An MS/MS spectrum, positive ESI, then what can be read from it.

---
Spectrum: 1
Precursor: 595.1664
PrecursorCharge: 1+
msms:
  - [541.1425, 3]
  - [463.1238, 89, "C22H23O11+"]
  - [457.1124, 10]
  - [445.1135, 13, "C22H21O10+"]
  - [439.1042, 3]
  - [433.1121, 22]
  - [427.1029, 12, "C22H19O9+"]
  - [421.0912, 6]
  - [415.1019, 11]
  - [409.0923, 6]
  - [397.0921, 10, "C21H17O8+"]
  - [379.0818, 10]
  - [367.0800, 14, "C20H15O7+"]
  - [343.0812, 100, "C18H15O7+"]
  - [337.0711, 10, "C19H13O6+"]
  - [325.0696, 6, "C18H13O6+"]
  - [313.0705, 26, "C17H13O6+"]
  - [301.0701, 15, "C16H13O6+"]
  - [295.0605, 4, "C17H11O5+"]
  - [283.0590, 6, "C16H11O5+"]
  - [87.0444, 4, "C4H7O2+"]
  - [69.0343, 4, "C4H5O+"]
ID: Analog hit: Sibiricaxanthone B | O=c1c2cc(O)ccc2oc2cc(O)c(C3OC(CO)C(O)C(O)C3OC3OCC(O)(CO)C3O)c(O)c12 | [M+H]+ | delta +56.0262 | +C3H4O. Ion C27H31O15+, neutral C27H30O15. Treat the relationship as a lead only. Elutes at 3.9 min.

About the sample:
Organism or sample type: Maranta leuconeura
MS platform: Orbitrap Fusion
Run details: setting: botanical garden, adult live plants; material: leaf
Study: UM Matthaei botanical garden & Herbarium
Tags: Plant peptides
